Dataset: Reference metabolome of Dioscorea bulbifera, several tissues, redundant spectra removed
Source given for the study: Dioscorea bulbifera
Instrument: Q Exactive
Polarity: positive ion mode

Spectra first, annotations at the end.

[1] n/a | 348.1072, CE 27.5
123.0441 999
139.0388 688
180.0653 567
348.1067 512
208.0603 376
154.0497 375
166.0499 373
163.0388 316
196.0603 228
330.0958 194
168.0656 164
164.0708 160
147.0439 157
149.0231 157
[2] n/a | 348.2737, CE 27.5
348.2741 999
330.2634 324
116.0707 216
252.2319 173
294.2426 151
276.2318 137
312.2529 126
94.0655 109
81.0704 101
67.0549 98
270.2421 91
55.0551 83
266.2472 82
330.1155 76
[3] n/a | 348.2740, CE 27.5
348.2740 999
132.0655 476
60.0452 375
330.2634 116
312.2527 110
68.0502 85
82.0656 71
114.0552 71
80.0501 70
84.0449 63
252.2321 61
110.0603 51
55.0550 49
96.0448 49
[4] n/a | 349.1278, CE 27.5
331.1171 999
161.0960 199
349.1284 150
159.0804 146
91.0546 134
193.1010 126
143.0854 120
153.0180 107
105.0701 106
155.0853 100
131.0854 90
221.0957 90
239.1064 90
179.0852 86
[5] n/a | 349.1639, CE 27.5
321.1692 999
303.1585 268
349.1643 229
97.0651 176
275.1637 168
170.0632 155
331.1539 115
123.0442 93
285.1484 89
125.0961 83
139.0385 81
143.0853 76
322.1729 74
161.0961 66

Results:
1 (348.1072): C17H18NO7+; most likely C17H17NO7 as [M+H]+. No structure assigned. (p = 0.92).
Fragment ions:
- m/z 123.0441 C7H7O2+
- m/z 139.0388 C7H7O3+
- m/z 147.0439 C9H7O2+
- m/z 149.0231 C8H5O3+ loss of C9H13NO4
- m/z 154.0497 C7H8NO3+ loss of C10H10O4
- m/z 163.0388 C9H7O3+ loss of C8H11NO4
- m/z 164.0708 C9H10NO2+ loss of C8H8O5
- m/z 166.0499 C8H8NO3+ loss of C9H10O4
- m/z 168.0656 C8H10NO3+ loss of C9H8O4
- m/z 180.0653 C9H10NO3+ loss of C8H8O4
- m/z 196.0603 C9H10NO4+ loss of C8H8O3
- m/z 208.0603 C10H10NO4+ loss of C7H8O3
- m/z 330.0958 C17H16NO6+ loss of H2O
- m/z 348.1067 C17H18NO7+ (precursor)
2 (348.2737): Composition C18H38NO5+; not identified further.
Fragment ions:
- m/z 55.0551 C4H7+
- m/z 67.0549 C5H7+
- m/z 81.0704 C6H9+
- m/z 94.0655 C6H8N+
- m/z 116.0707 C5H10NO2+
- m/z 252.2319 C16H30NO+ loss of C2H8O4
- m/z 266.2472 C17H32NO+ loss of CH6O4
- m/z 270.2421 C16H32NO2+ loss of C2H6O3
- m/z 276.2318 C18H30NO+ loss of H8O4
- m/z 294.2426 C18H32NO2+ loss of 3 H2O
- m/z 312.2529 C18H34NO3+ loss of 2 H2O
- m/z 330.2634 C18H36NO4+ loss of H2O
- m/z 348.2741 C18H38NO5+ (precursor)
3 (348.2740): C18H38NO5+; most likely C18H37NO5 as [M+H]+. No structure assigned.
Fragment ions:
- m/z 55.0550 C4H7+
- m/z 60.0452 C2H6NO+
- m/z 68.0502 C4H6N+
- m/z 80.0501 C5H6N+
- m/z 82.0656 C5H8N+
- m/z 84.0449 C4H6NO+
- m/z 96.0448 C5H6NO+
- m/z 110.0603 C6H8NO+
- m/z 114.0552 C5H8NO2+
- m/z 132.0655 C5H10NO3+
- m/z 252.2321 C16H30NO+ loss of C2H8O4
- m/z 312.2527 C18H34NO3+ loss of 2 H2O
- m/z 330.2634 C18H36NO4+ loss of H2O
- m/z 348.2740 C18H38NO5+ (precursor)
4 (349.1278): Composition C18H21O7+; not identified further. (p = 0.99).
Fragment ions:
- m/z 91.0546 C7H7+
- m/z 105.0701 C8H9+
- m/z 131.0854 C10H11+
- m/z 143.0854 C11H11+
- m/z 153.0180 C7H5O4+ loss of C11H16O3
- m/z 155.0853 C12H11+ loss of C6H10O7
- m/z 159.0804 C11H11O+ loss of C7H10O6
- m/z 161.0960 C11H13O+ loss of C7H8O6
- m/z 179.0852 C14H11+ loss of C4H10O7
- m/z 193.1010 C15H13+ loss of C3H8O7
- m/z 221.0957 C16H13O+ loss of C2H8O6
- m/z 239.1064 C16H15O2+ loss of C2H6O5
- m/z 331.1171 C18H19O6+ loss of H2O
- m/z 349.1284 C18H21O7+ (precursor)
5 (349.1639): C19H25O6+; most likely C19H24O6 as [M+H]+. No structure assigned. (p = 0.84).
Fragment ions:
- m/z 97.0651 C6H9O+
- m/z 123.0442 C7H7O2+
- m/z 125.0961 C8H13O+
- m/z 139.0385 C7H7O3+
- m/z 143.0853 C11H11+
- m/z 161.0961 C11H13O+ loss of C8H12O5
- m/z 275.1637 C17H23O3+ loss of C2H2O3
- m/z 285.1484 C18H21O3+ loss of CH2O2 + H2O
- m/z 303.1585 C18H23O4+ loss of CH2O2
- m/z 321.1692 C18H25O5+ loss of CO
- m/z 331.1539 C19H23O5+ loss of H2O
- m/z 349.1643 C19H25O6+ (precursor)
Chance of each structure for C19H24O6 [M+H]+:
- Abybetaomicin H, CC1CC(C)C(=O)C2=C3OC4C(C)CC3(OC2=O)C(CCC1=O)C4O: 0.41
- CC1CC(C)C(=O)C2C(=O)OC34CC(C)C5OC23C(CC4C5O)C1=O: 0.15
- CC(C)(C1CCC2C(=O)OC(=O)C2C1)C1CCC2C(=O)OC(=O)C2C1: 0.05
- C=C(C)C1CCC23OC2C(CC2(C)CC(=O)C(CC(=O)C1)O2)OC3=O: 0.04
- not listed: 0.35
